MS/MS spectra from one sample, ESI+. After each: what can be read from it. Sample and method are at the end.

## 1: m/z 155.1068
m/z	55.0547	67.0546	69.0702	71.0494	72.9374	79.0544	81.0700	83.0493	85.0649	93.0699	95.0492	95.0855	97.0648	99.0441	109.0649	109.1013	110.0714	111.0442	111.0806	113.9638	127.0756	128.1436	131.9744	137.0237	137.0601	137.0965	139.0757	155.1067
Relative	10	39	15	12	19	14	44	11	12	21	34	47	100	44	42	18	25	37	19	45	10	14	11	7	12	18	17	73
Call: C9H15O2+; most likely C9H14O2 as [M+H]+. No structure assigned. Retention 87 s.
Peak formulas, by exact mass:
55.0547 C4H7+
67.0546 C5H7+ (C4H8O2 lost)
69.0702 C5H9+ (C4H6O2 lost)
71.0494 C4H7O+ (C5H8O lost)
79.0544 C6H7+ (C3H8O2 lost)
81.0700 C6H9+ (C3H6O2 lost)
83.0493 C5H7O+ (C4H8O lost)
85.0649 C5H9O+ (C4H6O lost)
93.0699 C7H9+ (C2H6O2 lost)
95.0492 C6H7O+ (C3H8O lost)
95.0855 C7H11+ (C2H4O2 lost)
97.0648 C6H9O+ (C3H6O lost)
99.0441 C5H7O2+ (C4H8 lost)
109.0649 C7H9O+ (C2H6O lost)
109.1013 C8H13+ (CH2O2 lost)
111.0442 C6H7O2+ (C3H8 lost)
111.0806 C7H11O+ (C2H4O lost)
127.0756 C7H11O2+ (C2H4 lost)
137.0965 C9H13O+ (H2O lost)
139.0757 C8H11O2+ (CH4 lost)
155.1067 C9H15O2+ (precursor)

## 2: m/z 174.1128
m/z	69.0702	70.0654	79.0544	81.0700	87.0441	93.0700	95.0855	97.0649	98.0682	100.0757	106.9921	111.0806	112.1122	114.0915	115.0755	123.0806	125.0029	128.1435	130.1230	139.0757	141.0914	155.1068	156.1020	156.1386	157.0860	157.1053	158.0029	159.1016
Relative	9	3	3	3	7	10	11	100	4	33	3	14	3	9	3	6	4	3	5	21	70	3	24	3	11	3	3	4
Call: Composition C8H16NO3+; not identified further. Retention 72 s.
Peak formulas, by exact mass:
69.0702 C5H9+
87.0441 C4H7O2+ (C4H9NO lost)
93.0700 C7H9+ (CH7NO3 lost)
95.0855 C7H11+ (CH5NO3 lost)
97.0649 C6H9O+ (C2H7NO2 lost)
100.0757 C5H10NO+ (C3H6O2 lost)
111.0806 C7H11O+ (CH5NO2 lost)
114.0915 C6H12NO+ (C2H4O2 lost)
130.1230 C7H16NO+ (CO2 lost)
139.0757 C8H11O2+ (H2O + NH3 lost)
156.1020 C8H14NO2+ (H2O lost)
157.0860 C8H13O3+ (NH3 lost)

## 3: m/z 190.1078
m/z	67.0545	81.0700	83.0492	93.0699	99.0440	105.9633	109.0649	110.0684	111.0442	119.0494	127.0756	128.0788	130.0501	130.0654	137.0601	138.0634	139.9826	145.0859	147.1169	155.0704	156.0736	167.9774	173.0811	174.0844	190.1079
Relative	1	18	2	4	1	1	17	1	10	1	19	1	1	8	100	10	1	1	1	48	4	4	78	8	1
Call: C8H16NO4+; most likely C8H12O4 as [M+NH4]+. No structure assigned. Retention 79 s.
Peak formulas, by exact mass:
81.0700 C6H9+
93.0699 C7H9+ (CH7NO4 lost)
109.0649 C7H9O+ (CH7NO3 lost)
111.0442 C6H7O2+ (C2H9NO2 lost)
127.0756 C7H11O2+ (CH5NO2 lost)
137.0601 C8H9O2+ (2 H2O + NH3 lost)
155.0704 C8H11O3+ (H2O + NH3 lost)
173.0811 C8H13O4+ (NH3 lost)
190.1079 C8H16NO4+ (precursor)

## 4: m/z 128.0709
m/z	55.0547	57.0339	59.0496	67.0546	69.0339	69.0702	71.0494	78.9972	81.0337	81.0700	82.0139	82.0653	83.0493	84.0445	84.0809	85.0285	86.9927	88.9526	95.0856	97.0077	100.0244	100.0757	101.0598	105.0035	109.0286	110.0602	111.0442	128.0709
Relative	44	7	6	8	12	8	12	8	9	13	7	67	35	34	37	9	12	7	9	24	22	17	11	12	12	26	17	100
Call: Composition C6H10NO2+; not identified further. Retention 71 s.
Peak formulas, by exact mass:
55.0547 C4H7+ (C2H3NO2 lost)
57.0339 C3H5O+ (C3H5NO lost)
59.0496 C3H7O+ (C3H3NO lost)
67.0546 C5H7+ (CH3NO2 lost)
69.0339 C4H5O+ (C2H5NO lost)
69.0702 C5H9+ (CHNO2 lost)
71.0494 C4H7O+ (C2H3NO lost)
81.0337 C5H5O+ (CH5NO lost)
82.0653 C5H8N+ (CH2O2 lost)
83.0493 C5H7O+ (CH3NO lost)
84.0445 C4H6NO+ (C2H4O lost)
84.0809 C5H10N+ (CO2 lost)
85.0285 C4H5O2+ (C2H5N lost)
100.0757 C5H10NO+ (CO lost)
101.0598 C5H9O2+ (HCN lost)
110.0602 C6H8NO+ (H2O lost)
111.0442 C6H7O2+ (NH3 lost)
128.0709 C6H10NO2+ (precursor)

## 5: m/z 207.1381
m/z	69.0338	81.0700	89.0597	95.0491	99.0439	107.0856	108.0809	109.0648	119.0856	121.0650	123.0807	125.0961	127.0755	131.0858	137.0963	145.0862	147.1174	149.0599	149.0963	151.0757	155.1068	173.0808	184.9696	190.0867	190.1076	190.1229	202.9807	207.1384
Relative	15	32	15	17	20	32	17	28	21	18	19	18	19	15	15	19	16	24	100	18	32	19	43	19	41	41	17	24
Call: Composition C13H19O2+; not identified further. Retention 90 s.
Peak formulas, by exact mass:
69.0338 C4H5O+
81.0700 C6H9+
95.0491 C6H7O+
99.0439 C5H7O2+
107.0856 C8H11+
109.0648 C7H9O+ (C6H10O lost)
119.0856 C9H11+ (C4H8O2 lost)
121.0650 C8H9O+ (C5H10O lost)
123.0807 C8H11O+ (C5H8O lost)
125.0961 C8H13O+ (C5H6O lost)
127.0755 C7H11O2+ (C6H8 lost)
131.0858 C10H11+ (C3H8O2 lost)
137.0963 C9H13O+ (C4H6O lost)
147.1174 C11H15+ (C2H4O2 lost)
149.0599 C9H9O2+ (C4H10 lost)
149.0963 C10H13O+ (C3H6O lost)
151.0757 C9H11O2+ (C4H8 lost)
155.1068 C9H15O2+ (C4H4 lost)
207.1384 C13H19O2+ (precursor)
Ranked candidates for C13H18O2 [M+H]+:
0.21 CC1=CCC2(O1)C(C)=CC(=O)CC2(C)C
0.04 4-Oxo-b-ionone, CC(=O)C=CC1=C(C)C(=O)CCC1(C)C
0.04 Nectriatone B, CC(=O)C=CC1(C)C(C)C=CC(=O)C1C
0.71 not listed

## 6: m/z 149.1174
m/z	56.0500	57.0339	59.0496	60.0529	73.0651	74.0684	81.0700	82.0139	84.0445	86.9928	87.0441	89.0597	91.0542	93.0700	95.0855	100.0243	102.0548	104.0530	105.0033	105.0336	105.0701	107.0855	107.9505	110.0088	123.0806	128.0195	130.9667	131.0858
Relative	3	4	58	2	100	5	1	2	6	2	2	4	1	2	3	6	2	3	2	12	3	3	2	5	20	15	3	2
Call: C7H17O3+; most likely C7H16O3 as [M+H]+. No structure assigned. Likely class: Organooxygen compounds. Retention 102 s.
Peak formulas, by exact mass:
59.0496 C3H7O+ (C4H10O2 lost)
73.0651 C4H9O+ (C3H8O2 lost)

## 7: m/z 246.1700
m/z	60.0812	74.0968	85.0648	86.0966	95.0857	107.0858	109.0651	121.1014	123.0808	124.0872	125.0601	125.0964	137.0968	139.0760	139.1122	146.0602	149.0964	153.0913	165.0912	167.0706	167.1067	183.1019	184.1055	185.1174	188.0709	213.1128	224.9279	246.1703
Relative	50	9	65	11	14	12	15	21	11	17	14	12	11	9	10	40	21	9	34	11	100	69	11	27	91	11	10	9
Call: Composition C12H24NO4+; not identified further. Retention 89 s.
Peak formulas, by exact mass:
85.0648 C5H9O+
95.0857 C7H11+
107.0858 C8H11+
109.0651 C7H9O+
121.1014 C9H13+
123.0808 C8H11O+
125.0601 C7H9O2+
125.0964 C8H13O+
137.0968 C9H13O+
139.1122 C9H15O+
149.0964 C10H13O+ (C2H11NO3 lost)
153.0913 C9H13O2+ (C3H11NO2 lost)
165.0912 C10H13O2+ (C2H11NO2 lost)
167.1067 C10H15O2+ (C2H9NO2 lost)
183.1019 C10H15O3+ (C2H9NO lost)
185.1174 C10H17O3+ (C2H7NO lost)
246.1703 C12H24NO4+ (precursor)

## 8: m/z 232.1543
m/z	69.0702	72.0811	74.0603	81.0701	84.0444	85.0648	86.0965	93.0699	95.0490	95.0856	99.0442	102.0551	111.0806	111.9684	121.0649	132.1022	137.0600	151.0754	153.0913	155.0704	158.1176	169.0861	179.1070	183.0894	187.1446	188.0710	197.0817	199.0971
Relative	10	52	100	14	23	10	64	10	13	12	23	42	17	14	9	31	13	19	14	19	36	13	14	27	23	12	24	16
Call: Composition C11H22NO4+; not identified further. Retention 95 s.
Peak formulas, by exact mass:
69.0702 C5H9+
72.0811 C4H10N+
74.0603 C3H8NO+
81.0701 C6H9+
84.0444 C4H6NO+
85.0648 C5H9O+
86.0965 C5H12N+
93.0699 C7H9+
95.0490 C6H7O+
95.0856 C7H11+
99.0442 C5H7O2+
102.0551 C4H8NO2+
111.0806 C7H11O+
121.0649 C8H9O+
132.1022 C6H14NO2+
137.0600 C8H9O2+ (C3H13NO2 lost)
151.0754 C9H11O2+ (C2H11NO2 lost)
153.0913 C9H13O2+ (C2H9NO2 lost)
155.0704 C8H11O3+ (C3H11NO lost)
158.1176 C8H16NO2+ (C3H6O2 lost)
169.0861 C9H13O3+ (C2H9NO lost)
179.1070 C11H15O2+ (2 H2O + NH3 lost)

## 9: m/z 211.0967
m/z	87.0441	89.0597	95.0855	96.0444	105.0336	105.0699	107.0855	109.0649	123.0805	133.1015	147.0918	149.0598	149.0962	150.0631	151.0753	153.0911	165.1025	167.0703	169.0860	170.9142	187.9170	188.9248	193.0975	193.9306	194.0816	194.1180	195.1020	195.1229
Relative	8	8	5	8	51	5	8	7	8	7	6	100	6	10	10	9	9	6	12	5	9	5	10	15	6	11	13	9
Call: Composition C11H15O4+; not identified further. Retention 87 s.
Peak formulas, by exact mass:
87.0441 C4H7O2+
89.0597 C4H9O2+
95.0855 C7H11+
105.0336 C7H5O+
105.0699 C8H9+
107.0855 C8H11+
109.0649 C7H9O+
123.0805 C8H11O+ (C3H4O3 lost)
133.1015 C10H13+ (CH2O4 lost)
149.0598 C9H9O2+ (C2H6O2 lost)
149.0962 C10H13O+ (CH2O3 lost)
151.0753 C9H11O2+ (C2H4O2 lost)
153.0911 C9H13O2+ (C2H2O2 lost)
167.0703 C9H11O3+ (C2H4O lost)
169.0860 C9H13O3+ (C2H2O lost)
Ranked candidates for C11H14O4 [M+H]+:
0.19 2-(2-Hydroxyethoxy)ethyl benzoate, O=C(OCCOCCO)c1ccccc1
0.03 spiro[1,3-dioxolane-2,9'-bicyclo[3.3.1]nonane]-3',7'-dione, O=C1CC2CC(=O)CC(C1)C21OCCO1
0.78 not listed

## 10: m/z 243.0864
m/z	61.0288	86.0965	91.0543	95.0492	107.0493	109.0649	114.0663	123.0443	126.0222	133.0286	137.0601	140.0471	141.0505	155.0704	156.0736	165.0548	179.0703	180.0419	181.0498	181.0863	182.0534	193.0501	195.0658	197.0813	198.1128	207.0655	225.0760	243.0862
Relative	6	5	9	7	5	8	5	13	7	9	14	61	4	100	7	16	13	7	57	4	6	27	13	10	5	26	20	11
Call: C11H15O6+; most likely C11H14O6 as [M+H]+. No structure assigned. Likely class: Organooxygen compounds. Retention 74 s.
Peak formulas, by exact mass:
61.0288 C2H5O2+
91.0543 C7H7+
95.0492 C6H7O+
107.0493 C7H7O+
109.0649 C7H9O+
123.0443 C7H7O2+
133.0286 C8H5O2+
137.0601 C8H9O2+
140.0471 C7H8O3+•
155.0704 C8H11O3+ (C3H4O3 lost)
165.0548 C9H9O3+ (C2H6O3 lost)
179.0703 C10H11O3+ (CH2O2 + H2O lost)
181.0498 C9H9O4+ (C2H6O2 lost)
181.0863 C10H13O3+ (CH2O3 lost)
193.0501 C10H9O4+ (CH6O2 lost)
195.0658 C10H11O4+ (CH4O2 lost)
197.0813 C10H13O4+ (CH2O2 lost)
207.0655 C11H11O4+ (2 H2O lost)
225.0760 C11H13O5+ (H2O lost)
243.0862 C11H15O6+ (precursor)
Ranked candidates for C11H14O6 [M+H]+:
0.48 2,3-dihydroxy-1-(4-hydroxy-3,5-dimethoxyphenyl)propan-1-one, COc1cc(C(=O)C(O)CO)cc(OC)c1O
0.04 methyl 2-hydroxy-2-(4-hydroxy-3,5-dimethoxyphenyl)acetate, COC(=O)C(O)c1cc(OC)c(O)c(OC)c1
0.48 not listed

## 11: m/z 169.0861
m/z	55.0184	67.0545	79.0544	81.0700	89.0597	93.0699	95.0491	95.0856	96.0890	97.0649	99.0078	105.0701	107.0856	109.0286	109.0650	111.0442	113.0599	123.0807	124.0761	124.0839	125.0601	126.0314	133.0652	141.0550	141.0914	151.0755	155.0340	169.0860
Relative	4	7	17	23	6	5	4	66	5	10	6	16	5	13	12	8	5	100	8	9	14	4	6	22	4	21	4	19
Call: Composition C9H13O3+; not identified further. Retention 99 s.
Peak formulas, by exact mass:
67.0545 C5H7+
79.0544 C6H7+ (C3H6O3 lost)
81.0700 C6H9+ (C3H4O3 lost)
89.0597 C4H9O2+ (C5H4O lost)
93.0699 C7H9+ (C2H4O3 lost)
95.0856 C7H11+ (C2H2O3 lost)
97.0649 C6H9O+ (C3H4O2 lost)
99.0078 C4H3O3+ (C5H10 lost)
105.0701 C8H9+ (CH2O2 + H2O lost)
107.0856 C8H11+ (CH2O3 lost)
109.0286 C6H5O2+ (C3H8O lost)
109.0650 C7H9O+ (C2H4O2 lost)
111.0442 C6H7O2+ (C3H6O lost)
113.0599 C6H9O2+ (C3H4O lost)
123.0807 C8H11O+ (CH2O2 lost)
125.0601 C7H9O2+ (C2H4O lost)
133.0652 C9H9O+ (2 H2O lost)
141.0550 C7H9O3+ (C2H4 lost)
141.0914 C8H13O2+ (CO lost)
151.0755 C9H11O2+ (H2O lost)
169.0860 C9H13O3+ (precursor)

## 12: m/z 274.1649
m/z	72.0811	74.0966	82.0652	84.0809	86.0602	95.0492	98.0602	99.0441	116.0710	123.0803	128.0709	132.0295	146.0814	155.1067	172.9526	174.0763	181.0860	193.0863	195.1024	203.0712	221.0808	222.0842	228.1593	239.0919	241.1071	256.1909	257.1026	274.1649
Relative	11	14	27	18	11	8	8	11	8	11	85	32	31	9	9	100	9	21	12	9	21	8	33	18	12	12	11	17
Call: Composition C13H24NO5+; not identified further. Likely class: Carboxylic acids and derivatives. Retention 85 s.
Peak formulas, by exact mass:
72.0811 C4H10N+
74.0966 C4H12N+
82.0652 C5H8N+
84.0809 C5H10N+
86.0602 C4H8NO+
95.0492 C6H7O+
98.0602 C5H8NO+
99.0441 C5H7O2+
116.0710 C5H10NO2+
123.0803 C8H11O+
128.0709 C6H10NO2+
132.0295 C4H6NO4+
146.0814 C6H12NO3+
155.1067 C9H15O2+
174.0763 C7H12NO4+
181.0860 C10H13O3+ (C3H11NO2 lost)
193.0863 C11H13O3+ (C2H11NO2 lost)
195.1024 C11H15O3+ (C2H9NO2 lost)
228.1593 C12H22NO3+ (CH2O2 lost)
274.1649 C13H24NO5+ (precursor)

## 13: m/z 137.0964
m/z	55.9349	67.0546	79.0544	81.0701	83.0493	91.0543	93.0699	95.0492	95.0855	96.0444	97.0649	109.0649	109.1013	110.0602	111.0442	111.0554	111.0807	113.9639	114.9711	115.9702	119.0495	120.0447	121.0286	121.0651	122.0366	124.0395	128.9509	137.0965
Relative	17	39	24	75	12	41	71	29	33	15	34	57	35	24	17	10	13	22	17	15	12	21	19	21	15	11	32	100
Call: Composition C9H13O+; not identified further. Possibly formed in the source. Retention 101 s.
Peak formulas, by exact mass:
67.0546 C5H7+ (C4H6O lost)
79.0544 C6H7+ (C3H6O lost)
81.0701 C6H9+ (C3H4O lost)
83.0493 C5H7O+ (C4H6 lost)
91.0543 C7H7+ (C2H6O lost)
93.0699 C7H9+ (C2H4O lost)
95.0492 C6H7O+ (C3H6 lost)
95.0855 C7H11+ (C2H2O lost)
97.0649 C6H9O+ (C3H4 lost)
109.0649 C7H9O+ (C2H4 lost)
109.1013 C8H13+ (CO lost)
111.0807 C7H11O+ (C2H2 lost)
121.0651 C8H9O+ (CH4 lost)
137.0965 C9H13O+ (precursor)

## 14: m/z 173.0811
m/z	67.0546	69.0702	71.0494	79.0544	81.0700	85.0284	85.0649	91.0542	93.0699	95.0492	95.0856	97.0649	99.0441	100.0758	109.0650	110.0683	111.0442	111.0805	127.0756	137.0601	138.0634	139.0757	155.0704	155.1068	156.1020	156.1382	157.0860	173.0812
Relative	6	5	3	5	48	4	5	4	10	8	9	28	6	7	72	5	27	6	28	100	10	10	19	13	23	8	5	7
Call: Composition C8H13O4+; not identified further. Retention 81 s.
Peak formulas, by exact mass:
67.0546 C5H7+
69.0702 C5H9+
79.0544 C6H7+ (C2H6O4 lost)
81.0700 C6H9+ (C2H4O4 lost)
85.0649 C5H9O+ (C3H4O3 lost)
93.0699 C7H9+ (CH4O4 lost)
95.0492 C6H7O+ (C2H6O3 lost)
95.0856 C7H11+ (CH2O4 lost)
97.0649 C6H9O+ (C2H4O3 lost)
99.0441 C5H7O2+ (C3H6O2 lost)
109.0650 C7H9O+ (CH2O2 + H2O lost)
111.0442 C6H7O2+ (C2H6O2 lost)
111.0805 C7H11O+ (CH2O3 lost)
127.0756 C7H11O2+ (CH2O2 lost)
137.0601 C8H9O2+ (2 H2O lost)
155.0704 C8H11O3+ (H2O lost)
173.0812 C8H13O4+ (precursor)

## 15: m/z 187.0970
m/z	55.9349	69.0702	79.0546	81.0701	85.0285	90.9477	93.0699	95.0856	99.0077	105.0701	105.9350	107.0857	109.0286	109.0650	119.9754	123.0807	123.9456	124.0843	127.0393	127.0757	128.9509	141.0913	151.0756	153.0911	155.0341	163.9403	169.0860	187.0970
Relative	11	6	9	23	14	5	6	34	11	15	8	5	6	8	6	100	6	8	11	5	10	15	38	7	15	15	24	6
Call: C9H15O4+; most likely C9H14O4 as [M+H]+. No structure assigned. Retention 96 s.
Peak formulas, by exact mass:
69.0702 C5H9+
79.0546 C6H7+
81.0701 C6H9+
85.0285 C4H5O2+
93.0699 C7H9+ (C2H6O4 lost)
95.0856 C7H11+ (C2H4O4 lost)
99.0077 C4H3O3+ (C5H12O lost)
105.0701 C8H9+ (CH6O4 lost)
107.0857 C8H11+ (CH4O4 lost)
109.0286 C6H5O2+ (C3H10O2 lost)
109.0650 C7H9O+ (C2H6O3 lost)
123.0807 C8H11O+ (CH2O2 + H2O lost)
127.0393 C6H7O3+ (C3H8O lost)
127.0757 C7H11O2+ (C2H4O2 lost)
141.0913 C8H13O2+ (CH2O2 lost)
151.0756 C9H11O2+ (2 H2O lost)
169.0860 C9H13O3+ (H2O lost)
187.0970 C9H15O4+ (precursor)

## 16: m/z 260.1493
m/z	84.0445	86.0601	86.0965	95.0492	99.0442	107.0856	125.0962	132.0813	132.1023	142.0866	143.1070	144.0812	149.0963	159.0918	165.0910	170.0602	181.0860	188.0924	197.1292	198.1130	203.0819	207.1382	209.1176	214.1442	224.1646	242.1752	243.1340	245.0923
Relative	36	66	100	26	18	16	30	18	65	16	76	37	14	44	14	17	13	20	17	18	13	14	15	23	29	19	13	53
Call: C12H22NO5+; most likely C12H21NO5 as [M+H]+. No structure assigned. Likely class: Carboxylic acids and derivatives. Retention 73 s.
Peak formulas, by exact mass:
84.0445 C4H6NO+
86.0601 C4H8NO+
86.0965 C5H12N+
95.0492 C6H7O+
99.0442 C5H7O2+
107.0856 C8H11+
125.0962 C8H13O+
132.0813 C9H10N+
132.1023 C6H14NO2+
142.0866 C7H12NO2+
143.1070 C8H15O2+
144.0812 C10H10N+
149.0963 C10H13O+
165.0910 C10H13O2+ (C2H9NO3 lost)
181.0860 C10H13O3+ (C2H9NO2 lost)
188.0924 C8H14NO4+ (C4H8O lost)
198.1130 C10H16NO3+ (C2H6O2 lost)
214.1442 C11H20NO3+ (CH2O2 lost)

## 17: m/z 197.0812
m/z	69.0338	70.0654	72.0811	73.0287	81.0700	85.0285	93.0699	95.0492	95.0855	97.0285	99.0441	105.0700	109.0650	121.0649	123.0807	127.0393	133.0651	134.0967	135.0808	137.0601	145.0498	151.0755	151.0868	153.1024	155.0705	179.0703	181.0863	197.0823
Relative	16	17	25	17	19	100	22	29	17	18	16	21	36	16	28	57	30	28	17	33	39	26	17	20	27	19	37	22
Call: Precursor ion composition C10H13O4+; no structure assigned. Retention 98 s.
Peak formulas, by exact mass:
69.0338 C4H5O+
73.0287 C3H5O2+
81.0700 C6H9+
85.0285 C4H5O2+
93.0699 C7H9+
95.0492 C6H7O+
95.0855 C7H11+
97.0285 C5H5O2+
99.0441 C5H7O2+ (C5H6O2 lost)
105.0700 C8H9+ (C2H4O4 lost)
109.0650 C7H9O+ (C3H4O3 lost)
121.0649 C8H9O+ (C2H4O3 lost)
123.0807 C8H11O+ (C2H2O3 lost)
127.0393 C6H7O3+ (C4H6O lost)
133.0651 C9H9O+ (CH2O2 + H2O lost)
135.0808 C9H11O+ (CH2O3 lost)
137.0601 C8H9O2+ (C2H4O2 lost)
145.0498 C6H9O4+ (C4H4 lost)
151.0755 C9H11O2+ (CH2O2 lost)
155.0705 C8H11O3+ (C2H2O lost)
179.0703 C10H11O3+ (H2O lost)
197.0823 C10H13O4+ (precursor)

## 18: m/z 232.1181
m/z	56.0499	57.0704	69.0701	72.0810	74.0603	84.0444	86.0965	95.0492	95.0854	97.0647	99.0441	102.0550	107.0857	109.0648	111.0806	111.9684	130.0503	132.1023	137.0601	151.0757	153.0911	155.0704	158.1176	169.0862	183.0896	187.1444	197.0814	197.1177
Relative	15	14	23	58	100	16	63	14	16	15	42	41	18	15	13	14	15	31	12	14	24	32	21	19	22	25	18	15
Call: C10H18NO5+; most likely C10H17NO5 as [M+H]+. No structure assigned. Likely class: Carboxylic acids and derivatives. Retention 97 s.
Peak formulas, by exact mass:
56.0499 C3H6N+
57.0704 C4H9+
69.0701 C5H9+
72.0810 C4H10N+
74.0603 C3H8NO+
84.0444 C4H6NO+
86.0965 C5H12N+
95.0492 C6H7O+
95.0854 C7H11+
97.0647 C6H9O+
99.0441 C5H7O2+
102.0550 C4H8NO2+
107.0857 C8H11+
109.0648 C7H9O+
111.0806 C7H11O+
130.0503 C5H8NO3+
132.1023 C6H14NO2+
137.0601 C8H9O2+ (C2H9NO3 lost)
151.0757 C9H11O2+ (CH7NO3 lost)
153.0911 C9H13O2+ (CH5NO3 lost)
155.0704 C8H11O3+ (C2H7NO2 lost)
158.1176 C8H16NO2+ (C2H2O3 lost)
169.0862 C9H13O3+ (CH5NO2 lost)
183.0896 C9H13NO3+•
197.0814 C10H13O4+ (H2O + NH3 lost)

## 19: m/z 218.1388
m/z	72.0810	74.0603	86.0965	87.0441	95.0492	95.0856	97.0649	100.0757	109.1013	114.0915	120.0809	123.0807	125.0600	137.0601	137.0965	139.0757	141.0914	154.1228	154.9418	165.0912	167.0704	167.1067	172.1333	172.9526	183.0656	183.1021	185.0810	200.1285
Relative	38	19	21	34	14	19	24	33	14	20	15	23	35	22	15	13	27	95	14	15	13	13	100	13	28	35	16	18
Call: Composition C10H20NO4+; not identified further. Likely class: Carboxylic acids and derivatives. Retention 71 s.
Peak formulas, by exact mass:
72.0810 C4H10N+
74.0603 C3H8NO+
86.0965 C5H12N+
87.0441 C4H7O2+
95.0492 C6H7O+
95.0856 C7H11+
97.0649 C6H9O+
100.0757 C5H10NO+
109.1013 C8H13+
114.0915 C6H12NO+
120.0809 C8H10N+ (C2H10O4 lost)
123.0807 C8H11O+ (C2H9NO3 lost)
125.0600 C7H9O2+ (C3H11NO2 lost)
137.0601 C8H9O2+ (C2H11NO2 lost)
137.0965 C9H13O+ (CH7NO3 lost)
139.0757 C8H11O2+ (C2H9NO2 lost)
141.0914 C8H13O2+ (C2H7NO2 lost)
154.1228 C9H16NO+ (CH2O2 + H2O lost)
165.0912 C10H13O2+ (2 H2O + NH3 lost)
172.1333 C9H18NO2+ (CH2O2 lost)
183.1021 C10H15O3+ (H2O + NH3 lost)
200.1285 C10H18NO3+ (H2O lost)

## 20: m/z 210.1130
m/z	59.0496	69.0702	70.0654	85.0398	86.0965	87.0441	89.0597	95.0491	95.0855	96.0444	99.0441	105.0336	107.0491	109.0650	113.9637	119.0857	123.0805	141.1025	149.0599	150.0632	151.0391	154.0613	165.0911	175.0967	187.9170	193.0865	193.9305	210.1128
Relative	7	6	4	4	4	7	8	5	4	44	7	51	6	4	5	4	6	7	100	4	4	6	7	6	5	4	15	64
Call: Composition C11H16NO3+; not identified further. Retention 78 s.
Peak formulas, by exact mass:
59.0496 C3H7O+
69.0702 C5H9+
70.0654 C4H8N+
86.0965 C5H12N+
87.0441 C4H7O2+
95.0491 C6H7O+
96.0444 C5H6NO+
99.0441 C5H7O2+
105.0336 C7H5O+
107.0491 C7H7O+
119.0857 C9H11+ (C2H5NO3 lost)
123.0805 C8H11O+ (C3H5NO2 lost)
149.0599 C9H9O2+ (C2H7NO lost)
151.0391 C8H7O3+ (C3H9N lost)
165.0911 C10H13O2+ (CH3NO lost)
210.1128 C11H16NO3+ (precursor)
Ranked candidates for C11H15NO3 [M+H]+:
0.22 N,N-bis(2-hydroxyethyl)benzamide, O=C(c1ccccc1)N(CCO)CCO
0.78 not listed

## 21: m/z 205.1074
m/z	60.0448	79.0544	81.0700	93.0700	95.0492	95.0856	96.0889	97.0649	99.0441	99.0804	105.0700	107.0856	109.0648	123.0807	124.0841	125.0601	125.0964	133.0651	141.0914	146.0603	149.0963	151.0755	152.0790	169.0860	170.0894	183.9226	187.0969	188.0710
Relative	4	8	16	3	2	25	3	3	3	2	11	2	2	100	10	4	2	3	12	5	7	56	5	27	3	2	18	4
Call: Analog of Hydroxysebacic acid (O=C(O)CCCCCCC(O)CC(=O)O); mass difference -14.0157, -CH2. Ion C9H17O5+, neutral C9H16O5. The scaffold is a hypothesis. Retention 98 s.
Peak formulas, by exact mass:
79.0544 C6H7+
81.0700 C6H9+
93.0700 C7H9+
95.0492 C6H7O+
95.0856 C7H11+
99.0441 C5H7O2+
105.0700 C8H9+
109.0648 C7H9O+ (C2H8O4 lost)
123.0807 C8H11O+ (CH6O4 lost)
133.0651 C9H9O+ (H8O4 lost)
141.0914 C8H13O2+ (CH2O2 + H2O lost)
151.0755 C9H11O2+ (3 H2O lost)
169.0860 C9H13O3+ (2 H2O lost)
187.0969 C9H15O4+ (H2O lost)

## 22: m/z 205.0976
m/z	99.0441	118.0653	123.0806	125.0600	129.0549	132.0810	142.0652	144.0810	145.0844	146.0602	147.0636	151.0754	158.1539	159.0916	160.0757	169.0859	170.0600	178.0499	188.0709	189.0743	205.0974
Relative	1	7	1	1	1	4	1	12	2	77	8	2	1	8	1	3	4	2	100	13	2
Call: Level 2: Tryptophan | C11H12N2O2 | [M+H]+ | NC(Cc1c[nH]c2ccccc12)C(=O)O The spectrum does not separate it from O=C(O)CNCc1c[nH]c2ccccc12. Belongs to Organoheterocyclic compounds / Indoles and derivatives. Retention 73 s.
Peak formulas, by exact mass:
118.0653 C8H8N+ (C3H5NO2 lost)
132.0810 C9H10N+ (C2H3NO2 lost)
142.0652 C10H8N+ (CH5NO2 lost)
144.0810 C10H10N+ (CH3NO2 lost)
146.0602 C9H8NO+ (C2H5NO lost)
159.0916 C10H11N2+ (CH2O2 lost)
160.0757 C10H10NO+ (CH3NO lost)
170.0600 C11H8NO+ (H2O + NH3 lost)
188.0709 C11H10NO2+ (NH3 lost)
205.0974 C11H13N2O2+ (precursor)

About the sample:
Source: Homo sapiens
MS platform: Q Exactive
Study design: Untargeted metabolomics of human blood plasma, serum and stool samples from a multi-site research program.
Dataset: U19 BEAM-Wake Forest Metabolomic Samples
